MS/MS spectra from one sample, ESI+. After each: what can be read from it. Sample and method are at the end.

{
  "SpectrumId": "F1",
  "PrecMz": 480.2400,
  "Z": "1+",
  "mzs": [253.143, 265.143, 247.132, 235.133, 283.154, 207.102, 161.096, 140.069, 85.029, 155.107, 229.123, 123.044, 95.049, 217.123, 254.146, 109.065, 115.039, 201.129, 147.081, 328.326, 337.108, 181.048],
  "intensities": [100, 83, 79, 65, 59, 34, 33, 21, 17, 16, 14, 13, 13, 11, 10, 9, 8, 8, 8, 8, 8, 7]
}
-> C21H38NO11+; most likely C21H34O11 as [M+NH4]+. No structure assigned. It comes off at 0.6 min.
Fragment ions: 85.029: C4H5O2+; 95.049: C6H7O+; 109.065: C7H9O+; 115.039: C5H7O3+; 123.044: C7H7O2+; 147.081: C10H11O+; 155.107: C9H15O2+; 161.096: C11H13O+; 181.048: C9H9O4+; 201.129: C14H17O+; 207.102: C12H15O3+; 217.123: C14H17O2+; 229.123: C15H17O2+; 235.133: C14H19O3+; 247.132: C15H19O3+; 253.143: C14H21O4+; 283.154: C15H23O5+

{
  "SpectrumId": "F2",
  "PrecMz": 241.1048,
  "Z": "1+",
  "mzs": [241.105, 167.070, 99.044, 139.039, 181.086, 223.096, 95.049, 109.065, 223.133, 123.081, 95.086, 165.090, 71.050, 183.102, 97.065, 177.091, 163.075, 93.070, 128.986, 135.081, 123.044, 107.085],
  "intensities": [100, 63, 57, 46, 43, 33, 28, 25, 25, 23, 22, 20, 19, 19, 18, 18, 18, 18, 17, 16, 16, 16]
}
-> Ion formula C10H18NaO5+; adduct and structure open. Another ion of the same compound would help confirm this. It comes off at 1.3 min.
Fragment ions: 71.050: C4H7O+; 93.070: C7H9+; 95.049: C6H7O+; 95.086: C7H11+; 97.065: C6H9O+; 99.044: C5H7O2+; 107.085: C8H11+; 109.065: C7H9O+; 123.044: C7H7O2+; 139.039: C7H7O3+; 163.075: C10H11O2+ (loss of H7NaO3); 165.090: C10H13O2+ (loss of H5NaO3); 167.070: C9H11O3+ (loss of CH7NaO2); 181.086: C10H13O3+ (loss of H5NaO2); 183.102: C10H15O3+ (loss of H3NaO2); 241.105: C10H18NaO5+ (precursor)

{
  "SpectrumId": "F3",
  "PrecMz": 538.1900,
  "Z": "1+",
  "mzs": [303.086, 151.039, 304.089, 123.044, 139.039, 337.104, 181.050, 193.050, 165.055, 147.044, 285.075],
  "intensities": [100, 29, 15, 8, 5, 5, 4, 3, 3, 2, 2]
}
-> No annotation. It comes off at 1.3 min.

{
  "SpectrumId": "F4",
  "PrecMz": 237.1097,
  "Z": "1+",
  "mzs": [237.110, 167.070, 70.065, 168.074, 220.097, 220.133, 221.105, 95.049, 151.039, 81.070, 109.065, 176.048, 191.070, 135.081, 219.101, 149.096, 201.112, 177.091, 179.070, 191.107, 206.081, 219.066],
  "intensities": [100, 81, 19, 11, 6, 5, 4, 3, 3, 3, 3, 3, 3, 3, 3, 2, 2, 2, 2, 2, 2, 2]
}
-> Unknown. It comes off at 1.5 min.

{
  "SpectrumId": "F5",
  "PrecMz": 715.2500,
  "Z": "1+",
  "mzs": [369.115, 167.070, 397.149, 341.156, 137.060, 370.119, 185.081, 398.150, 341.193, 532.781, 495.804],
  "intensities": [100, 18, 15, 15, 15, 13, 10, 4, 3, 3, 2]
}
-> Unassigned. It comes off at 1.6 min.

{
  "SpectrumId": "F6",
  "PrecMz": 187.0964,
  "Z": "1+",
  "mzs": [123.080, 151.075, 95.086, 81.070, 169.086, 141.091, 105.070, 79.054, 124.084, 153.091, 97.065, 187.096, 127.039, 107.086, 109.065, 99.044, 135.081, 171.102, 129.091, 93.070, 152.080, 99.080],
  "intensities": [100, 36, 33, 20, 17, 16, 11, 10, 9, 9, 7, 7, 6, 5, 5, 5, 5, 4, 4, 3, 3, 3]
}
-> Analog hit: Azelaic acid | O=C(O)CCCCCCCC(=O)O | [M+H]+ | delta -2.0157 | -H2. So [M+H]+ of C9H14O4. Treat the relationship as a lead only. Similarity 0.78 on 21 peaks. It comes off at 1.7 min.
Fragment ions: 79.054: C6H7+; 81.070: C6H9+; 93.070: C7H9+ (loss of C2H6O4); 95.086: C7H11+ (loss of C2H4O4); 99.080: C6H11O+ (loss of C3H4O3); 105.070: C8H9+ (loss of CH6O4); 107.086: C8H11+ (loss of CH4O4); 109.065: C7H9O+ (loss of C2H6O3); 141.091: C8H13O2+ (loss of CH2O2); 151.075: C9H11O2+ (loss of 2 H2O); 169.086: C9H13O3+ (loss of H2O); 187.096: C9H15O4+ (precursor)

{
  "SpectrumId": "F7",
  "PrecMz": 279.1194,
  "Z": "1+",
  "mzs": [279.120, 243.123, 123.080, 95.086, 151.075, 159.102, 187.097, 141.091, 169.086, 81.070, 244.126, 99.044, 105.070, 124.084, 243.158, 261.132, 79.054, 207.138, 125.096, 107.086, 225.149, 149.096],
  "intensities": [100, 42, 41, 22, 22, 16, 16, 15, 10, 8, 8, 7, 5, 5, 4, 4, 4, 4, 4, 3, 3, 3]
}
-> C13H20NaO5+; most likely C13H20O5 as [M+Na]+. No structure assigned. It comes off at 1.8 min.
Fragment ions: 79.054: C6H7+; 81.070: C6H9+; 95.086: C7H11+; 99.044: C5H7O2+; 105.070: C8H9+; 107.086: C8H11+; 141.091: C8H13O2+; 149.096: C10H13O+; 151.075: C9H11O2+; 159.102: C8H15O3+; 169.086: C9H13O3+; 187.097: C9H15O4+ (loss of C4H5NaO); 243.123: C12H19O5+ (loss of CHNa); 279.120: C13H20NaO5+ (precursor)

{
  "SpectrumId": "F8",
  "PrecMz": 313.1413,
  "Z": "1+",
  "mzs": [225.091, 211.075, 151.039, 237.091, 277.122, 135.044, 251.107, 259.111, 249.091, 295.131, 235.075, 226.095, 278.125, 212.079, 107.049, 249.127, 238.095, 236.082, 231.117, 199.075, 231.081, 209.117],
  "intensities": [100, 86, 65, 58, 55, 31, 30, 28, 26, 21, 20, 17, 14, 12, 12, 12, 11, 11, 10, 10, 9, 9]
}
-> Ion formula C19H21O4+; adduct and structure open. May be an in-source fragment. It comes off at 2.0 min.
Fragment ions: 107.049: C7H7O+; 135.044: C8H7O2+; 151.039: C8H7O3+; 199.075: C13H11O2+; 209.117: C12H17O3+; 211.075: C14H11O2+; 225.091: C15H13O2+ (loss of C4H8O2); 231.081: C17H11O+ (loss of C2H10O3); 231.117: C18H15+ (loss of CH6O4); 235.075: C16H11O2+ (loss of C3H10O2); 236.082: C16H12O2+•; 237.091: C16H13O2+ (loss of C3H8O2); 249.091: C17H13O2+ (loss of C2H8O2); 249.127: C18H17O+ (loss of CH2O2 + H2O); 251.107: C17H15O2+ (loss of C2H6O2); 259.111: C19H15O+ (loss of 3 H2O); 277.122: C19H17O2+ (loss of 2 H2O); 295.131: C19H19O3+ (loss of H2O)

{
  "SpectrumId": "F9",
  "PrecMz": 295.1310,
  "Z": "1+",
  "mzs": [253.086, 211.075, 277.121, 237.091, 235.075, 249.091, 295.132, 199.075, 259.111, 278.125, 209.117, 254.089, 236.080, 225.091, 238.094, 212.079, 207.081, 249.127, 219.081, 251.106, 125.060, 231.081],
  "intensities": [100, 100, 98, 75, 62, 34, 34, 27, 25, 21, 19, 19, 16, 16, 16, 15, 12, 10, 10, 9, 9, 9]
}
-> Ion formula C19H19O3+; adduct and structure open. May be an in-source fragment. It comes off at 2.0 min.
Fragment ions: 125.060: C7H9O2+; 199.075: C13H11O2+ (loss of C6H8O); 207.081: C15H11O+ (loss of C4H8O2); 211.075: C14H11O2+ (loss of C5H8O); 219.081: C16H11O+ (loss of C3H8O2); 225.091: C15H13O2+ (loss of C4H6O); 231.081: C17H11O+ (loss of C2H8O2); 235.075: C16H11O2+ (loss of C3H8O); 237.091: C16H13O2+ (loss of C3H6O); 249.091: C17H13O2+ (loss of C2H6O); 249.127: C18H17O+ (loss of CH2O2); 251.106: C17H15O2+ (loss of C2H4O); 253.086: C16H13O3+ (loss of C3H6); 259.111: C19H15O+ (loss of 2 H2O); 277.121: C19H17O2+ (loss of H2O); 295.132: C19H19O3+ (precursor)

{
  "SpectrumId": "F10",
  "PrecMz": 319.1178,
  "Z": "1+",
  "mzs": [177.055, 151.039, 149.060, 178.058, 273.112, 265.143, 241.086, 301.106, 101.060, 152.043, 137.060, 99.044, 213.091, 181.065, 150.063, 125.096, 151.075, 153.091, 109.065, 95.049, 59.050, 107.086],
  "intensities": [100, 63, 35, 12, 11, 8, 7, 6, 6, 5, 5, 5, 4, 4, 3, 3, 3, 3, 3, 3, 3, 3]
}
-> C17H19O6+; most likely C17H18O6 as [M+H]+. No structure assigned. It comes off at 2.1 min.
Fragment ions: 99.044: C5H7O2+; 101.060: C5H9O2+; 137.060: C8H9O2+; 149.060: C9H9O2+; 151.039: C8H7O3+; 177.055: C10H9O3+; 213.091: C14H13O2+; 241.086: C15H13O3+ (loss of C2H6O3); 273.112: C16H17O4+ (loss of CH2O2); 301.106: C17H17O5+ (loss of H2O)
Possible structures for C17H18O6 [M+H]+ (probability): COc1cc(C(=O)C(CO)c2ccc(O)c(OC)c2)ccc1O: 41%; Erone, COc1cc(C(=O)C(CO)Oc2ccccc2OC)ccc1O: 18%; COc1ccc(C(=O)C(O)Cc2ccc(O)c(OC)c2)c(O)c1: 7%; COc1ccc(O)c(C(=O)C(CO)c2ccc(OC)c(O)c2)c1: 4%; other: 30%

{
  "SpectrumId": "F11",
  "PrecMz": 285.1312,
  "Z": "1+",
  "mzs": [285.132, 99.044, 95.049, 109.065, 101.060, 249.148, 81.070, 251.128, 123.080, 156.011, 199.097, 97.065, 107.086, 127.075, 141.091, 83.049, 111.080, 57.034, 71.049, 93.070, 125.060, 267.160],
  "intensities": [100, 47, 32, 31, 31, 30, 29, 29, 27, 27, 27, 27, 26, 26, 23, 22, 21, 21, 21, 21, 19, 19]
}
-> Ion formula C14H21O6+; adduct and structure open. Another ion of the same compound would help confirm this. It comes off at 2.1 min.
Fragment ions: 57.034: C3H5O+; 71.049: C4H7O+; 81.070: C6H9+; 83.049: C5H7O+; 93.070: C7H9+; 95.049: C6H7O+; 97.065: C6H9O+; 99.044: C5H7O2+; 101.060: C5H9O2+; 107.086: C8H11+; 109.065: C7H9O+; 111.080: C7H11O+; 125.060: C7H9O2+; 127.075: C7H11O2+; 141.091: C8H13O2+; 199.097: C10H15O4+ (loss of C4H6O2); 285.132: C14H21O6+ (precursor)

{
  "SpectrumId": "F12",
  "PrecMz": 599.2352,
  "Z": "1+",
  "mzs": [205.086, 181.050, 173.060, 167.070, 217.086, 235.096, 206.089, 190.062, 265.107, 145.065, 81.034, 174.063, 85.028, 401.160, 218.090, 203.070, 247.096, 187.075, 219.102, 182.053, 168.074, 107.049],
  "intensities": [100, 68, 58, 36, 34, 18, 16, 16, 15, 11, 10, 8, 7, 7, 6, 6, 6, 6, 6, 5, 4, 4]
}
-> C28H39O14+; most likely C28H38O14 as [M+H]+. No structure assigned. Likely class: Lignan glycosides. It comes off at 2.2 min.
Fragment ions: 81.034: C5H5O+; 85.028: C4H5O2+; 107.049: C7H7O+; 145.065: C10H9O+; 167.070: C9H11O3+; 173.060: C11H9O2+; 181.050: C9H9O4+; 187.075: C12H11O2+; 190.062: C11H10O3+•; 203.070: C12H11O3+; 205.086: C12H13O3+; 217.086: C13H13O3+; 219.102: C13H15O3+; 235.096: C13H15O4+; 247.096: C14H15O4+; 265.107: C14H17O5+; 401.160: C22H25O7+

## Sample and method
Source: Homo sapiens
MS platform: Q Exactive
Study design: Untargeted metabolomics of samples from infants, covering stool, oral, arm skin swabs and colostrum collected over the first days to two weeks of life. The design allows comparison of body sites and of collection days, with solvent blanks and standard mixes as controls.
Extract: ethanol-water (9:1)
Method: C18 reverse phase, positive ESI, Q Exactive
Time: day 0
Material: oral cavity swab
Accession: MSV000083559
